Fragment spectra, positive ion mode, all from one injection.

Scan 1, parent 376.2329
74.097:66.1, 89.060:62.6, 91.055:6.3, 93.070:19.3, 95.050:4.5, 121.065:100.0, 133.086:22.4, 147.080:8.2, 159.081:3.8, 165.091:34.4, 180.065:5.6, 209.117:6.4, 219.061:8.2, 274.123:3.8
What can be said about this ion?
Ion formula C18H34NO7+; adduct and structure open. Likely class: Phenol ethers. Retention 5.8 min.
Fragment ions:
180.065: C9H10NO3+
165.091: C10H13O2+
147.080: C10H11O+
133.086: C6H13O3+
121.065: C8H9O+
95.050: C6H7O+
93.070: C7H9+
91.055: C7H7+
89.060: C4H9O2+

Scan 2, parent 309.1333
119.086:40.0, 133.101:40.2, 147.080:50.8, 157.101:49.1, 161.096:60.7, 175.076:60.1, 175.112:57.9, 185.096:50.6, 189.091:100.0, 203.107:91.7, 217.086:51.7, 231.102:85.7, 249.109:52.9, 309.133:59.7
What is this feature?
C16H21O6+; most likely C16H20O6 as [M+H]+. No structure assigned. Retention 5.9 min.
Fragment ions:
309.133: C16H21O6+ precursor
231.102: C14H15O3+ (loss of C2H6O3)
217.086: C13H13O3+ (loss of C3H8O3)
203.107: C13H15O2+
189.091: C12H13O2+
185.096: C13H13O+
175.112: C12H15O+
175.076: C11H11O2+
161.096: C11H13O+
157.101: C12H13+
147.080: C10H11O+
133.101: C10H13+
119.086: C9H11+

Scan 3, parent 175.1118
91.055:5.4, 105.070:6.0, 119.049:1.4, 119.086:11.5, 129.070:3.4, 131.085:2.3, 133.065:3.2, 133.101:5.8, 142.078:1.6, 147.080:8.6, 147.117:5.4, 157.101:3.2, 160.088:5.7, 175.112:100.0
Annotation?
Ion formula C12H15O+; adduct and structure open. Possibly an in-source product of scan 2. Retention 5.9 min.
Fragment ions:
175.112: C12H15O+ precursor
160.088: C11H12O+•
157.101: C12H13+ (loss of H2O)
147.117: C11H15+ (loss of CO)
147.080: C10H11O+ (loss of C2H4)
142.078: C11H10+•
133.101: C10H13+ (loss of C2H2O)
133.065: C9H9O+ (loss of C3H6)
131.085: C10H11+ (loss of C2H4O)
129.070: C10H9+ (loss of C2H6O)
119.086: C9H11+ (loss of C3H4O)
119.049: C8H7O+ (loss of C4H8)
105.070: C8H9+ (loss of C4H6O)
91.055: C7H7+ (loss of C5H8O)

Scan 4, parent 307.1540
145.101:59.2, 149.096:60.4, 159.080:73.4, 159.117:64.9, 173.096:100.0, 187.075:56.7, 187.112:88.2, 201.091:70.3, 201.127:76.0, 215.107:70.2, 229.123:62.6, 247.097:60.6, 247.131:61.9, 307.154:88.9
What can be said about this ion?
Ion formula C17H23O5+; adduct and structure open. Retention 5.9 min.
Fragment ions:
307.154: C17H23O5+ precursor
247.097: C14H15O4+ (loss of C3H8O)
229.123: C15H17O2+ (loss of C2H6O3)
215.107: C14H15O2+ (loss of C3H8O3)
201.127: C14H17O+
201.091: C13H13O2+
187.112: C13H15O+
187.075: C12H11O2+
173.096: C12H13O+
159.117: C12H15+
159.080: C11H11O+
149.096: C10H13O+
145.101: C11H13+

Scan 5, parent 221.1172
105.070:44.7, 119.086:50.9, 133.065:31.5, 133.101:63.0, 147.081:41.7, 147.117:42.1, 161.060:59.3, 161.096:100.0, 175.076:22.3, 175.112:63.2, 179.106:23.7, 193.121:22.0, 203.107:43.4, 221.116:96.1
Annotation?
No annotation. Retention 5.9 min.

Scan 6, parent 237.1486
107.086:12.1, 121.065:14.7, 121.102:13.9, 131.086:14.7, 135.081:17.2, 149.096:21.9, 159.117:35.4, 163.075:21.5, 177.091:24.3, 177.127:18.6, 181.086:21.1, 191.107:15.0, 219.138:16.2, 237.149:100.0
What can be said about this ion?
C14H21O3+; most likely C14H20O3 as [M+H]+. No structure assigned. Retention 5.9 min.
Fragment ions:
237.149: C14H21O3+ precursor
219.138: C14H19O2+ (loss of H2O)
191.107: C12H15O2+ (loss of C2H6O)
181.086: C10H13O3+ (loss of C4H8)
177.127: C12H17O+ (loss of C2H4O2)
177.091: C11H13O2+ (loss of C3H8O)
163.075: C10H11O2+ (loss of C4H10O)
159.117: C12H15+ (loss of C2H6O3)
149.096: C10H13O+ (loss of C4H8O2)
135.081: C9H11O+
131.086: C10H11+
121.102: C9H13+
121.065: C8H9O+
107.086: C8H11+

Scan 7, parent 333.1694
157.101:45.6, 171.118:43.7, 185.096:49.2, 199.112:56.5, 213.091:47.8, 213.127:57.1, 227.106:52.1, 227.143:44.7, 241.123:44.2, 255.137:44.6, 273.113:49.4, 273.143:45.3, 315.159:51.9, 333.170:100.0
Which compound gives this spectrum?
Ion formula C19H25O5+; adduct and structure open. Retention 5.9 min.
Fragment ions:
333.170: C19H25O5+ precursor
315.159: C19H23O4+ (loss of H2O)
273.113: C16H17O4+ (loss of C3H8O)
241.123: C16H17O2+ (loss of C3H8O3)
227.106: C15H15O2+
213.127: C15H17O+
213.091: C14H13O2+
199.112: C14H15O+
185.096: C13H13O+
171.118: C13H15+
157.101: C12H13+

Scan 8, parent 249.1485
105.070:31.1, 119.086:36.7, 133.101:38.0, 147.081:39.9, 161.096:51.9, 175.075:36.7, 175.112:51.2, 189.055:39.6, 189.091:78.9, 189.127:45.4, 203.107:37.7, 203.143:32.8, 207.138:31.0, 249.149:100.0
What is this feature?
Ion formula C15H21O3+; adduct and structure open. Retention 5.9 min.
Fragment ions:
249.149: C15H21O3+ precursor
207.138: C13H19O2+ (loss of C2H2O)
203.143: C14H19O+ (loss of CH2O2)
203.107: C13H15O2+ (loss of C2H6O)
189.127: C13H17O+ (loss of C2H4O2)
189.091: C12H13O2+ (loss of C3H8O)
175.112: C12H15O+ (loss of C3H6O2)
161.096: C11H13O+ (loss of C4H8O2)
147.081: C10H11O+
133.101: C10H13+
119.086: C9H11+
105.070: C8H9+

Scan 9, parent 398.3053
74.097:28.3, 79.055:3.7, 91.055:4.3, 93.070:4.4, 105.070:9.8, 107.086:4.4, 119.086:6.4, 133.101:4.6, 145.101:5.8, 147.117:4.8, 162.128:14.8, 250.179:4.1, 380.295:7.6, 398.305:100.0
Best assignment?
Ion formula C26H40NO2+; adduct and structure open. Retention 6.0 min.
Fragment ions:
398.305: C26H40NO2+ precursor
380.295: C26H38NO+ (loss of H2O)
162.128: C11H16N+
147.117: C11H15+
145.101: C11H13+
133.101: C10H13+
119.086: C9H11+
107.086: C8H11+
105.070: C8H9+
93.070: C7H9+
91.055: C7H7+
79.055: C6H7+
74.097: C4H12N+

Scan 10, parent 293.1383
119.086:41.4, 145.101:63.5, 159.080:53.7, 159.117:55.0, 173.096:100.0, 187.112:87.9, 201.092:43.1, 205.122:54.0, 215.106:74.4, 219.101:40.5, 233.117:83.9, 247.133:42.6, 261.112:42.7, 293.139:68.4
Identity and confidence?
Ion formula C16H21O5+; adduct and structure open. Retention 6.0 min.
Fragment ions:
293.139: C16H21O5+ precursor
261.112: C15H17O4+ (loss of CH4O)
247.133: C15H19O3+ (loss of CH2O2)
233.117: C14H17O3+ (loss of C2H4O2)
215.106: C14H15O2+ (loss of C2H6O3)
205.122: C13H17O2+ (loss of C3H4O3)
201.092: C13H13O2+ (loss of C3H8O3)
187.112: C13H15O+
173.096: C12H13O+
159.117: C12H15+
159.080: C11H11O+
145.101: C11H13+
119.086: C9H11+

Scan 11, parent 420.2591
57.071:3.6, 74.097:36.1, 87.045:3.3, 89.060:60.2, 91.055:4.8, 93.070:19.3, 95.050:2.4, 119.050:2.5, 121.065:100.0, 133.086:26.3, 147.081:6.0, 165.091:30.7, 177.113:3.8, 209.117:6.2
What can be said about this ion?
Ion formula C20H38NO8+; adduct and structure open. Likely class: Phenol ethers. Retention 6.0 min.
Fragment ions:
209.117: C12H17O3+
165.091: C10H13O2+
147.081: C10H11O+
133.086: C6H13O3+
121.065: C8H9O+
93.070: C7H9+
91.055: C7H7+
89.060: C4H9O2+

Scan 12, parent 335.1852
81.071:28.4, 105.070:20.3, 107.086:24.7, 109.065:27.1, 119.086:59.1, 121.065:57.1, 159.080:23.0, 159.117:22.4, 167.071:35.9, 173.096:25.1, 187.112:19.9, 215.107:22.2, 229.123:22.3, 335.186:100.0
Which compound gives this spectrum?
Ion formula C19H27O5+; adduct and structure open. Retention 6.0 min.
Fragment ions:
335.186: C19H27O5+ precursor
229.123: C15H17O2+
215.107: C14H15O2+
187.112: C13H15O+
173.096: C12H13O+
167.071: C9H11O3+
159.117: C12H15+
159.080: C11H11O+
121.065: C8H9O+
119.086: C9H11+
109.065: C7H9O+
107.086: C8H11+
105.070: C8H9+
81.071: C6H9+

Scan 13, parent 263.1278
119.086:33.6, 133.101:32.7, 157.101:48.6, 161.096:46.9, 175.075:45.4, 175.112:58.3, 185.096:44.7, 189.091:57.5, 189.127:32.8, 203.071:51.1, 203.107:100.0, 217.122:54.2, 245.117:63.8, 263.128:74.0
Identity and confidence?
Ion formula C15H19O4+; adduct and structure open. Retention 6.0 min.
Fragment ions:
263.128: C15H19O4+ precursor
245.117: C15H17O3+ (loss of H2O)
217.122: C14H17O2+ (loss of CH2O2)
203.107: C13H15O2+ (loss of C2H4O2)
203.071: C12H11O3+ (loss of C3H8O)
189.127: C13H17O+ (loss of C2H2O3)
189.091: C12H13O2+ (loss of C3H6O2)
185.096: C13H13O+ (loss of C2H6O3)
175.112: C12H15O+ (loss of C3H4O3)
175.075: C11H11O2+ (loss of C4H8O2)
161.096: C11H13O+
157.101: C12H13+
133.101: C10H13+
119.086: C9H11+

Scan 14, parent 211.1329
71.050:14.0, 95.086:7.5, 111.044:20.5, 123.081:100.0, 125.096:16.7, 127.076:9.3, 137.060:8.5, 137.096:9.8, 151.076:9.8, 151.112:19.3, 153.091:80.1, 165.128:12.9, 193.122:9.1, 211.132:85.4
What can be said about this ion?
Ion formula C12H19O3+; adduct and structure open. Retention 6.0 min.
Fragment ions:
211.132: C12H19O3+ precursor
193.122: C12H17O2+ (loss of H2O)
165.128: C11H17O+ (loss of CH2O2)
153.091: C9H13O2+ (loss of C3H6O)
151.112: C10H15O+ (loss of C2H4O2)
151.076: C9H11O2+ (loss of C3H8O)
137.096: C9H13O+ (loss of C3H6O2)
137.060: C8H9O2+ (loss of C4H10O)
127.076: C7H11O2+ (loss of C5H8O)
125.096: C8H13O+ (loss of C4H6O2)
123.081: C8H11O+ (loss of C4H8O2)
111.044: C6H7O2+
95.086: C7H11+
71.050: C4H7O+

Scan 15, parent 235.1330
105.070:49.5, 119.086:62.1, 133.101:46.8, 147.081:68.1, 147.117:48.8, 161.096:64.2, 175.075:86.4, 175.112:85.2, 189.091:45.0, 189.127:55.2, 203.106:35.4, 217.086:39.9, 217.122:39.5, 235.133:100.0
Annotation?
Ion formula C14H19O3+; adduct and structure open. Retention 6.0 min.
Fragment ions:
235.133: C14H19O3+ precursor
217.122: C14H17O2+ (loss of H2O)
203.106: C13H15O2+ (loss of CH4O)
189.127: C13H17O+ (loss of CH2O2)
189.091: C12H13O2+ (loss of C2H6O)
175.112: C12H15O+ (loss of C2H4O2)
175.075: C11H11O2+ (loss of C3H8O)
161.096: C11H13O+ (loss of C3H6O2)
147.117: C11H15+ (loss of C3H4O3)
147.081: C10H11O+ (loss of C4H8O2)
133.101: C10H13+
119.086: C9H11+
105.070: C8H9+

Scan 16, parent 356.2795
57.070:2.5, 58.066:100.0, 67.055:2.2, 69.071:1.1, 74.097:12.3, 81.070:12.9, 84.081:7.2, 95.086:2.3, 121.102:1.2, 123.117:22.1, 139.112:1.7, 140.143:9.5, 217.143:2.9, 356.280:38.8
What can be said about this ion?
C20H38NO4+; most likely C20H37NO4 as [M+H]+. No structure assigned. Likely class: Fatty Acyls. Retention 6.1 min.
Structure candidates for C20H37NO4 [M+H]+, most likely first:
COC(=O)CCCCCCCCC(=O)OC1CC(C)(C)NC(C)(C)C1 (in silico) 0.11
CCC(C)(CC(C)(C)C(=O)OC)C(=O)OC1CC(C)(C)NC(C)(C)C1 0.03
not listed 0.86
Fragment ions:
356.280: C20H38NO4+ precursor
140.143: C9H18N+
123.117: C9H15+
84.081: C5H10N+
81.070: C6H9+
74.097: C4H12N+
58.066: C3H8N+

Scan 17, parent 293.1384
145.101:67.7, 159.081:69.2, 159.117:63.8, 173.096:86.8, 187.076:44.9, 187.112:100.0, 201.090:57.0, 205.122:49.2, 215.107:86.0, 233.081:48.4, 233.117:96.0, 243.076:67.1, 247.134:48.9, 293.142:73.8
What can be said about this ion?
No confident match or formula. Retention 6.1 min.

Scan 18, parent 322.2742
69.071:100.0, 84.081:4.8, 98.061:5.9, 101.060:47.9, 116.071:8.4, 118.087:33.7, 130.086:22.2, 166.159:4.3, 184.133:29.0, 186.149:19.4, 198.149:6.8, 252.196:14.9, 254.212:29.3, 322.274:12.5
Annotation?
C20H36NO2+; most likely C20H35NO2 as [M+H]+. No structure assigned. Retention 6.1 min.
Fragment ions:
322.274: C20H36NO2+ precursor
254.212: C15H28NO2+ (loss of C5H8)
252.196: C15H26NO2+ (loss of C5H10)
198.149: C11H20NO2+
186.149: C10H20NO2+
184.133: C10H18NO2+
166.159: C11H20N+
130.086: C6H12NO2+
118.087: C5H12NO2+
116.071: C5H10NO2+
101.060: C5H9O2+
98.061: C5H8NO+
84.081: C5H10N+
69.071: C5H9+

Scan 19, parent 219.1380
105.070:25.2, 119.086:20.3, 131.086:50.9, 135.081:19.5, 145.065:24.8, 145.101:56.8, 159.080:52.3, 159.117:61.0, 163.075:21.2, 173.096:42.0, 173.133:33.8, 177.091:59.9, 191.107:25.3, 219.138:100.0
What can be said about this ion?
Ion formula C14H19O2+; adduct and structure open. Retention 6.1 min.
Fragment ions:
219.138: C14H19O2+ precursor
191.107: C12H15O2+ (loss of C2H4)
177.091: C11H13O2+ (loss of C3H6)
173.133: C13H17+ (loss of CH2O2)
173.096: C12H13O+ (loss of C2H6O)
163.075: C10H11O2+ (loss of C4H8)
159.117: C12H15+ (loss of C2H4O2)
159.080: C11H11O+ (loss of C3H8O)
145.101: C11H13+ (loss of C3H6O2)
145.065: C10H9O+ (loss of C4H10O)
135.081: C9H11O+ (loss of C5H8O)
131.086: C10H11+ (loss of C4H8O2)
119.086: C9H11+
105.070: C8H9+

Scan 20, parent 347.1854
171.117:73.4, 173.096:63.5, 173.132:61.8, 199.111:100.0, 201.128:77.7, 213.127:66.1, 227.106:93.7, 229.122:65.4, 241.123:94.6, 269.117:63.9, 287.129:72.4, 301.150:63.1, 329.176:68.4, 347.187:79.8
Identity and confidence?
Ion formula C20H27O5+; adduct and structure open. Retention 6.1 min.
Fragment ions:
347.187: C20H27O5+ precursor
329.176: C20H25O4+ (loss of H2O)
287.129: C17H19O4+ (loss of C3H8O)
241.123: C16H17O2+
229.122: C15H17O2+
227.106: C15H15O2+
213.127: C15H17O+
201.128: C14H17O+
199.111: C14H15O+
173.132: C13H17+
173.096: C12H13O+
171.117: C13H15+

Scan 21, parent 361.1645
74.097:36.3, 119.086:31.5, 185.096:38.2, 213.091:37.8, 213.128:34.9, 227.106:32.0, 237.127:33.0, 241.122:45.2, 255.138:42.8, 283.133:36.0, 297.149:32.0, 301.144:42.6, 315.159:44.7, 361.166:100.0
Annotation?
Ion formula C20H25O6+; adduct and structure open. Retention 6.1 min.
Fragment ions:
361.166: C20H25O6+ precursor
315.159: C19H23O4+ (loss of CH2O2)
301.144: C18H21O4+ (loss of C2H4O2)
297.149: C19H21O3+ (loss of CH2O2 + H2O)
283.133: C18H19O3+ (loss of C2H6O3)
255.138: C17H19O2+
241.122: C16H17O2+
237.127: C17H17O+
213.128: C15H17O+
213.091: C14H13O2+
185.096: C13H13O+
119.086: C9H11+

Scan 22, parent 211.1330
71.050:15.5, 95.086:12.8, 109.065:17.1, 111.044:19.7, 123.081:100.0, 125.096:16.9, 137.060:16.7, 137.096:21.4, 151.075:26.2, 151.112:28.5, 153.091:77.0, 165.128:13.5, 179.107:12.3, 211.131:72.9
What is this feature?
No confident match or formula. Retention 6.1 min.

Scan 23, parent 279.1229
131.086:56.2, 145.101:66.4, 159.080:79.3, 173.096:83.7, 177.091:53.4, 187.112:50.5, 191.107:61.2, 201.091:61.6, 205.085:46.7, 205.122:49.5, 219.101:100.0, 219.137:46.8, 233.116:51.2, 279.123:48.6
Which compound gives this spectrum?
Ion formula C15H19O5+; adduct and structure open. Retention 6.1 min.
Fragment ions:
279.123: C15H19O5+ precursor
219.101: C13H15O3+ (loss of C2H4O2)
201.091: C13H13O2+ (loss of C2H6O3)
191.107: C12H15O2+ (loss of C3H4O3)
187.112: C13H15O+ (loss of C2H4O4)
177.091: C11H13O2+
173.096: C12H13O+
159.080: C11H11O+
145.101: C11H13+
131.086: C10H11+

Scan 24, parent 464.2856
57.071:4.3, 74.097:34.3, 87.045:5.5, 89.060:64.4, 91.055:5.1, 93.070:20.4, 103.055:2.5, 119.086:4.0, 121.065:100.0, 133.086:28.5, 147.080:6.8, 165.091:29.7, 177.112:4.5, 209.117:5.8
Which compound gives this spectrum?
Ion formula C22H42NO9+; adduct and structure open. Likely class: Phenol ethers. Retention 6.1 min.
Fragment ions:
209.117: C12H17O3+
177.112: C8H17O4+
165.091: C10H13O2+
147.080: C10H11O+
133.086: C6H13O3+
121.065: C8H9O+
119.086: C9H11+
93.070: C7H9+
91.055: C7H7+
89.060: C4H9O2+
87.045: C4H7O2+
57.071: C4H9+

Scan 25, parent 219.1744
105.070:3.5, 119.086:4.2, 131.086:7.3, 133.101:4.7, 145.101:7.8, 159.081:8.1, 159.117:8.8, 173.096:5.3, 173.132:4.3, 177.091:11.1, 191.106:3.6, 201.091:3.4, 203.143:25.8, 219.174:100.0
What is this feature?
Ion formula C15H23O+; adduct and structure open. Retention 6.2 min.
Fragment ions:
219.174: C15H23O+ precursor
203.143: C14H19O+ (loss of CH4)
173.132: C13H17+ (loss of C2H6O)
159.117: C12H15+ (loss of C3H8O)
145.101: C11H13+ (loss of C4H10O)
133.101: C10H13+ (loss of C5H10O)
131.086: C10H11+ (loss of C5H12O)
119.086: C9H11+
105.070: C8H9+

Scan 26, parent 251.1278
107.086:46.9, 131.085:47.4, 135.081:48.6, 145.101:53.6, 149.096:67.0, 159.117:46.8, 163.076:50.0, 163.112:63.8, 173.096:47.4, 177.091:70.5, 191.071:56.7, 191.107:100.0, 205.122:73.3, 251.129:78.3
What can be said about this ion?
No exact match. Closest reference: Rupestonic acid, C=C(C(=O)O)C1CCC(C)C2CC(=O)C(C)=C2C1 ([M+H]+ 249.1485), shifted by +1.9793 (+O -CH2). Formula C14H18O4, [M+H]+. The formula is firmer than the structure. Retention 6.2 min.
Fragment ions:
251.129: C14H19O4+ precursor
205.122: C13H17O2+ (loss of CH2O2)
191.107: C12H15O2+ (loss of C2H4O2)
191.071: C11H11O3+ (loss of C3H8O)
177.091: C11H13O2+ (loss of C3H6O2)
173.096: C12H13O+ (loss of C2H6O3)
163.112: C11H15O+ (loss of C3H4O3)
163.076: C10H11O2+ (loss of C4H8O2)
159.117: C12H15+ (loss of C2H4O4)
149.096: C10H13O+
145.101: C11H13+
135.081: C9H11O+
131.085: C10H11+
107.086: C8H11+

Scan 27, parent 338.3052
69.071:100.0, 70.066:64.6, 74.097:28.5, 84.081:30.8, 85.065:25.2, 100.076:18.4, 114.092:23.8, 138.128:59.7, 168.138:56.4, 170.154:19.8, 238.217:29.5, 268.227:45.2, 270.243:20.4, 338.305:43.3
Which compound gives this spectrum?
Ion formula C21H40NO2+; adduct and structure open. Retention 6.2 min.
Fragment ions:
338.305: C21H40NO2+ precursor
270.243: C16H32NO2+ (loss of C5H8)
268.227: C16H30NO2+ (loss of C5H10)
238.217: C15H28NO+
170.154: C10H20NO+
168.138: C10H18NO+
138.128: C9H16N+
114.092: C6H12NO+
100.076: C5H10NO+
85.065: C5H9O+
84.081: C5H10N+
74.097: C4H12N+
70.066: C4H8N+
69.071: C5H9+

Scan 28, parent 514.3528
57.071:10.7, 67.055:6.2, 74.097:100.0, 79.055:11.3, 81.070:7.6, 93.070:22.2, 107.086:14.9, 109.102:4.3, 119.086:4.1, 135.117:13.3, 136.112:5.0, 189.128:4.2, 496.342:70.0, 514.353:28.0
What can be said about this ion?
Ion formula C31H48NO5+; adduct and structure open. Retention 6.2 min.
Fragment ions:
514.353: C31H48NO5+ precursor
496.342: C31H46NO4+ (loss of H2O)
189.128: C13H17O+
136.112: C9H14N+
135.117: C10H15+
119.086: C9H11+
109.102: C8H13+
107.086: C8H11+
93.070: C7H9+
81.070: C6H9+
79.055: C6H7+
74.097: C4H12N+
67.055: C5H7+
57.071: C4H9+

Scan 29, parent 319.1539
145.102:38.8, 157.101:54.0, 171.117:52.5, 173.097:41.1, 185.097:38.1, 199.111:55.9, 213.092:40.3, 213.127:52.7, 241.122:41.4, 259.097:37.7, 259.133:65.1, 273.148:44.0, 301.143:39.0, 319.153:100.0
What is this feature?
Ion formula C18H23O5+; adduct and structure open. Retention 6.2 min.
Fragment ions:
319.153: C18H23O5+ precursor
273.148: C17H21O3+ (loss of CH2O2)
259.133: C16H19O3+ (loss of C2H4O2)
259.097: C15H15O4+ (loss of C3H8O)
213.127: C15H17O+
213.092: C14H13O2+
199.111: C14H15O+
185.097: C13H13O+
173.097: C12H13O+
171.117: C13H15+
157.101: C12H13+
145.102: C11H13+

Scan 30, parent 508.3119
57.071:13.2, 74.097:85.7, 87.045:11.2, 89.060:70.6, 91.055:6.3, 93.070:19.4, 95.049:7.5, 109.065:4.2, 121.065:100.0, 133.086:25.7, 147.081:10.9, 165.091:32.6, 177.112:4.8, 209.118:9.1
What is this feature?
Ion formula C24H46NO10+; adduct and structure open. Likely class: Phenol ethers. Retention 6.3 min.
Fragment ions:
209.118: C12H17O3+
177.112: C8H17O4+
165.091: C10H13O2+
147.081: C10H11O+
133.086: C6H13O3+
121.065: C8H9O+
109.065: C7H9O+
95.049: C6H7O+
93.070: C7H9+
91.055: C7H7+
89.060: C4H9O2+
87.045: C4H7O2+
57.071: C4H9+

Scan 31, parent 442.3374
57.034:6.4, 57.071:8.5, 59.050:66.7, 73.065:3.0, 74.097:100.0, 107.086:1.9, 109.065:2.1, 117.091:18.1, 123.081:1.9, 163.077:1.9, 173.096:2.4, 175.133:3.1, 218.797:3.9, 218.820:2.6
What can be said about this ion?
Ion formula C21H48NO8+; adduct and structure open. Likely class: Organooxygen compounds. Retention 6.3 min.
Fragment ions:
117.091: C6H13O2+
59.050: C3H7O+
57.071: C4H9+
57.034: C3H5O+

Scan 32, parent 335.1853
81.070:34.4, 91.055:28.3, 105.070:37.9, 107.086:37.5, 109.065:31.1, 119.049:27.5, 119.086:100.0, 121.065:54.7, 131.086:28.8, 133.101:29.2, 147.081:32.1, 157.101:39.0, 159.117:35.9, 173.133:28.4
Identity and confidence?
Ion formula C19H27O5+; adduct and structure open. Retention 6.3 min.
Fragment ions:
173.133: C13H17+
159.117: C12H15+
157.101: C12H13+
147.081: C10H11O+
133.101: C10H13+
131.086: C10H11+
121.065: C8H9O+
119.086: C9H11+
119.049: C8H7O+
109.065: C7H9O+
107.086: C8H11+
105.070: C8H9+
91.055: C7H7+
81.070: C6H9+

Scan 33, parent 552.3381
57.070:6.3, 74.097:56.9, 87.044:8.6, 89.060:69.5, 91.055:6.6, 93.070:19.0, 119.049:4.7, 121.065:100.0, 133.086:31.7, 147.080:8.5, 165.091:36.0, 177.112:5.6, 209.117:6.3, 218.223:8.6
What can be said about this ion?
Ion formula C26H50NO11+; adduct and structure open. Likely class: Phenol ethers. Retention 6.4 min.
Fragment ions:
209.117: C12H17O3+
177.112: C8H17O4+
165.091: C10H13O2+
147.080: C10H11O+
133.086: C6H13O3+
121.065: C8H9O+
119.049: C8H7O+
93.070: C7H9+
91.055: C7H7+
89.060: C4H9O2+
87.044: C4H7O2+
57.070: C4H9+

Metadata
Source given for the study: environmental samples
Acquired on: Q Exactive HF
Preparation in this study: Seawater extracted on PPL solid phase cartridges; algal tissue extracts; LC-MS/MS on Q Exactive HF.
Extract: PPL solid phase extraction
Setting: kelp forest site 1
Material: seawater dissolved organic matter
Water position: Benthos
Study: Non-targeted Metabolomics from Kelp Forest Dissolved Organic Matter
